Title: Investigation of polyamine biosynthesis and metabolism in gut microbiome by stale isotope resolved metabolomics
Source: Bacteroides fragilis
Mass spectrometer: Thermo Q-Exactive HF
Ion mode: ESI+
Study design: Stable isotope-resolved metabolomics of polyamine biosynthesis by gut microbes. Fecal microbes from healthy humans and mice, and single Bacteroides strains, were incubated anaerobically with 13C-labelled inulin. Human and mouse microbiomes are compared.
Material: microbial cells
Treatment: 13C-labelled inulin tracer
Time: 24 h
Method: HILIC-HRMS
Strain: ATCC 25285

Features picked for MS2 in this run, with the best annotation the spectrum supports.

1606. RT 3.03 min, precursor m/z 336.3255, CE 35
55.0550;0.20 (C4H7+), 57.0707;0.16 (C4H9+),
58.0659;0.12 (C3H8N+), 67.0550;0.32 (C5H7+),
69.0706;0.42 (C5H9+), 81.0705;0.95 (C6H9+),
83.0861;0.39 (C6H11+), 84.0813;0.35 (C5H10N+),
95.0860;0.60 (C7H11+), 97.1016;0.33 (C7H13+),
102.0918;0.38 (C5H12NO+), 107.0858;0.16 (C8H11+),
109.1015;0.39 (C8H13+), 114.0916;0.12 (C6H12NO+),
121.1013;0.18 (C9H13+), 123.1170;1.00 (C9H15+),
133.1011;0.12 (C10H13+), 135.1169;0.18 (C10H15+),
143.0941;0.44, 145.0495;0.50,
184.1331;0.17, 202.1073;0.92,
227.1390;0.14, 283.2632;0.12,
284.6841;0.12, 301.2885;0.20,
319.2994;0.51 (C22H39O+ (loss of NH3)), 336.3255;0.17 (C22H42NO+ (precursor))
Result: Composition C22H42NO+; not identified further.

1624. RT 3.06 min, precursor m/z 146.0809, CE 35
56.0794;0.08, 60.0814;0.32 (C3H10N+ (loss of C3H2O3)),
74.0604;0.08 (C3H8NO+ (loss of C3H4O2)), 85.0850;0.08,
86.0606;0.26 (C4H8NO+ (loss of C2H4O2)), 87.0445;1.00 (C4H7O2+ (loss of C2H5NO)),
100.0219;0.18, 100.0762;0.43 (C5H10NO+ (loss of CH2O2)),
118.0652;0.15, 146.0809;0.13 (C6H12NO3+ (precursor))
Result: Likely formula C6H11NO3 ([M+H]+, ion C6H12NO3+).

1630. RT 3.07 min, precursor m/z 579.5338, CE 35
55.0549;0.11 (C4H7+), 57.0706;1.00 (C4H9+),
67.0549;0.29 (C5H7+), 69.0705;0.25 (C5H9+),
70.0657;0.04, 71.0862;0.87 (C5H11+),
79.0548;0.03, 81.0704;0.58 (C6H9+),
83.0861;0.38 (C6H11+), 84.0812;0.08,
85.1017;0.59 (C6H13+), 95.0859;0.93 (C7H11+),
97.1016;0.32 (C7H13+), 102.0914;0.04,
109.1014;0.52 (C8H13+), 111.1172;0.11 (C8H15+),
119.0856;0.04 (C9H11+), 123.1170;0.32 (C9H15+),
125.1324;0.04 (C9H17+), 137.1324;0.11 (C10H17+),
145.0491;0.04 (C6H9O4+), 165.1638;0.04,
202.1074;0.12, 203.1113;0.03,
239.2372;0.14 (C16H31O+), 267.2680;0.09 (C18H35O+),
285.1813;0.04, 579.5341;0.63 (C37H71O4+ (precursor))
Result: Composition C37H71O4+; not identified further. Likely class: Glycerolipids.

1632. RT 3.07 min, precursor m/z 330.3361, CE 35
57.0706;0.01 (C4H9+), 70.0658;0.02 (C4H8N+),
71.0861;0.01 (C5H11+), 85.1017;0.01 (C6H13+),
88.0762;0.06 (C4H10NO+), 102.0917;0.02 (C5H12NO+),
106.0866;0.05 (C4H12NO2+), 123.1171;0.01,
201.9993;0.01, 202.1073;0.01,
286.3098;0.01, 304.8791;0.01,
312.3258;0.07 (C20H42NO+ (loss of H2O)), 330.3362;1.00 (C20H44NO2+ (precursor))
Result: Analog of Lauryldiethanolamine (CCCCCCCCCCCCN(CCO)CCO); mass difference +56.0626, +C4H8. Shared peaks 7, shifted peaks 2. So [M+H]+ of C20H43NO2. Treat the relationship as a lead only.

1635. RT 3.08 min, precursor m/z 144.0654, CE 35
58.0659;0.09 (C3H8N+ (loss of C3H2O3)), 70.0658;0.16 (C4H8N+ (loss of C2H2O3)),
76.9346;0.08, 77.0419;0.07,
84.0449;0.11 (C4H6NO+ (loss of C2H4O2)), 84.0813;1.00,
98.0604;0.74 (C5H8NO+ (loss of CH2O2)), 102.0553;0.45 (C4H8NO2+ (loss of C2H2O)),
105.0422;0.07, 126.0550;0.12 (C6H8NO2+ (loss of H2O)),
126.0915;0.09, 144.0655;0.35 (C6H10NO3+ (precursor))
Result: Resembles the [M+H]+ spectrum of a known compound (CC(O)CNC(C)C(=O)O, m/z 148.0968); the precursor differs by -H4. (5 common, 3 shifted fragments) So [M+H]+ of C6H9NO3. Most simply four fewer hydrogens (two more double bonds or rings), position undetermined. The scaffold is a hypothesis.

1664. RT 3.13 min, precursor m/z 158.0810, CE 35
56.0503;0.05 (C3H6N+), 67.9310;0.05,
70.0658;0.25 (C4H8N+ (loss of C3H4O3)), 72.0450;0.06 (C3H6NO+ (loss of C4H6O2)),
72.0814;0.10 (C4H10N+ (loss of C3H2O3)), 84.0449;0.14 (C4H6NO+ (loss of C3H6O2)),
84.0812;0.05 (C5H10N+ (loss of C2H2O3)), 86.0607;0.05 (C4H8NO+ (loss of C3H4O2)),
86.0968;0.09 (C5H12N+ (loss of C2O3)), 88.0397;0.06 (C3H6NO2+ (loss of C4H6O)),
94.0655;0.09 (C6H8N+ (loss of CH2O2 + H2O)), 95.0859;0.05,
98.0605;0.16 (C5H8NO+ (loss of C2H4O2)), 99.0444;0.04 (C5H7O2+ (loss of C2H5NO)),
107.0735;0.05, 111.0556;0.15,
112.0760;0.71 (C6H10NO+ (loss of CH2O2)), 113.0712;0.09,
113.1077;0.08, 114.0551;0.05 (C5H8NO2+ (loss of C2H4O)),
114.0665;0.08, 115.0867;0.11,
116.0708;0.09 (C5H10NO2+ (loss of C2H2O)), 130.0862;0.07 (C6H12NO2+ (loss of CO)),
140.0529;0.47, 140.0705;0.57 (C7H10NO2+ (loss of H2O)),
140.1069;0.04, 158.0810;1.00 (C7H12NO3+ (precursor))
Result: Composition C7H12NO3+; not identified further.
Chance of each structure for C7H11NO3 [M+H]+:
  N-acetylproline, CC(=O)N1CCCC1C(=O)O: 26%
  1,2-dihydroxy-1,2,5,6,7,8-hexahydropyrrolizin-3-one, O=C1C(O)C(O)C2CCCN12: 5%
  not listed: 69%

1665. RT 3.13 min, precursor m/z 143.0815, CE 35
80.0498;0.14 (C5H6N+ (loss of CH5NO2)), 83.0608;0.13 (C4H7N2+ (loss of C2H4O2)),
84.0813;0.64 (C5H10N+ (loss of CHNO2)), 98.0605;1.00 (C5H8NO+ (loss of CH3NO)),
102.0553;0.25 (C4H8NO2+ (loss of C2H3N)), 115.0868;0.17 (C5H11N2O+ (loss of CO)),
117.0452;0.12, 143.0814;0.88 (C6H11N2O2+ (precursor))
Result: Composition C6H11N2O2+; not identified further.

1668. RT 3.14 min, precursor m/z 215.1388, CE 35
70.0658;1.00 (C4H8N+ pyrrolinium (proline/pyrrolidine immonium)), 71.0692;0.02,
72.0814;0.11 (C4H10N+ valine immonium), 116.0708;0.20 (C5H10NO2+ (piece *NC(C(=O)O)C(C)C)),
169.1336;0.04 (C9H17N2O+ (loss of CH2O2)), 197.0921;0.01,
215.1390;0.39 (C10H19N2O3+ (precursor))
Result: C10H18N2O3, seen as [M+H]+. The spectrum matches H-Pro-Val-OH, CC(C)C(NC(=O)C1CCCN1)C(=O)O (MSI level 2). Belongs to Organic acids and derivatives / Carboxylic acids and derivatives.

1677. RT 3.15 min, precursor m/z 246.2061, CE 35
62.0608;0.05 (C2H8NO+), 70.0658;0.26 (C4H8N+),
71.0691;0.03, 72.0814;0.13 (C4H10N+),
73.0291;0.06 (C3H5O2+), 84.0813;0.08 (C5H10N+),
85.0653;0.03 (C5H9O+), 86.0970;0.11 (C5H12N+),
88.0762;0.06 (C4H10NO+), 98.0604;0.03 (C5H8NO+),
102.0917;0.29 (C5H12NO+), 106.0866;0.21 (C4H12NO2+),
116.0708;0.03 (C5H10NO2+), 118.0863;0.02 (C5H12NO2+),
120.0810;0.15 (C8H10N+), 121.0844;0.05,
123.1169;0.03 (C9H15+), 129.1025;0.06,
130.0502;0.03, 143.1180;0.05,
146.1175;0.30 (C7H16NO2+), 147.0763;0.05,
154.0735;0.06, 183.1126;0.05,
217.1335;0.03, 228.1339;0.03,
228.2321;0.07, 246.2062;1.00 (C13H28NO3+ (precursor))
Result: Composition C13H28NO3+; not identified further.

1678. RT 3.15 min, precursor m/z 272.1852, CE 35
58.0659;0.85 (C3H8N+), 70.0658;0.23 (C4H8N+),
72.0814;0.03, 81.0704;0.12 (C6H9+),
84.0449;0.02, 84.0813;0.08 (C5H10N+),
86.0969;0.02, 95.0858;0.02,
98.0604;0.01, 102.0918;0.06 (C5H12NO+),
115.0391;0.07 (C5H7O3+), 116.0708;0.03,
123.1170;0.34 (C9H15+), 126.0548;0.01,
127.0867;0.17, 128.0704;0.01,
133.0496;0.02, 140.1432;0.09 (C9H18N+),
145.0494;0.01, 155.0813;0.09,
169.0971;0.01, 169.1336;0.06,
173.0921;0.03, 202.1071;0.03,
215.1389;0.07, 227.1015;0.01,
254.2470;0.01, 272.1853;1.00 (C14H26NO4+ (precursor))
Result: Likely formula C14H25NO4 ([M+H]+, ion C14H26NO4+).
Chance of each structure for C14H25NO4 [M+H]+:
  CC1(C)CC(OC(=O)CCCC(=O)O)CC(C)(C)N1: 41%
  COC(=O)CCC(=O)OC1CC(C)(C)NC(C)(C)C1: 22%
  CC(CC(=O)OC1CC(C)(C)NC(C)(C)C1)C(=O)O: 6%
  not listed: 31%

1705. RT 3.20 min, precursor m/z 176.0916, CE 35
58.9957;0.02, 70.0657;0.03,
72.0814;0.25 (C4H10N+), 74.0605;0.04,
84.0449;0.23 (C4H6NO+ (loss of C3H8O3)), 84.0812;0.04,
85.0288;0.05 (C4H5O2+ (loss of C3H9NO2)), 86.0064;0.08,
86.0605;0.03, 86.0969;0.06 (C5H12N+ (loss of C2H2O4)),
86.9904;0.03, 87.0445;0.03,
102.0378;0.02, 105.0007;0.04,
112.0217;0.07, 112.0759;1.00 (C6H10NO+ (loss of CH2O2 + H2O)),
113.0791;0.02, 116.0705;0.03,
118.0864;0.06 (C5H12NO2+ (loss of C2H2O2)), 120.0655;0.03,
129.1022;0.05, 130.0321;0.23,
130.0863;0.95 (C6H12NO2+ (loss of CH2O2)), 131.0340;0.03,
148.0425;0.06, 158.0269;0.02,
158.0811;0.39 (C7H12NO3+ (loss of H2O)), 176.0916;0.59 (C7H14NO4+ (precursor))
Result: Composition C7H14NO4+; not identified further. Likely class: Carboxylic acids and derivatives.

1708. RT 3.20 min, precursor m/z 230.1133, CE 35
70.0658;1.00 (C4H8N+), 71.0691;0.05,
72.0814;0.07 (C4H10N+), 84.0449;0.09 (C4H6NO+),
86.0605;0.03, 86.0969;0.18 (C5H12N+),
90.0555;0.03, 98.0604;0.03,
115.0868;0.05 (C5H11N2O+), 116.0708;0.26 (C5H10NO2+),
118.0865;0.05 (C5H12NO2+), 120.0576;0.05,
125.0712;0.03, 126.0550;0.04,
139.0865;0.03, 140.0705;0.05 (C7H10NO2+ (loss of C2H6N2O2)),
141.0661;0.03, 159.0764;0.07 (C6H11N2O3+ (loss of C3H5NO)),
181.0970;0.16, 182.1008;0.04,
183.1128;0.10, 183.1490;0.02,
184.0427;0.16, 184.1080;0.12 (C8H14N3O2+ (loss of CH2O2)),
194.0812;0.03, 212.0914;0.02,
212.1027;0.03, 230.1134;0.77 (C9H16N3O4+ (precursor))
Result: Likely formula C9H15N3O4 ([M+H]+, ion C9H16N3O4+).
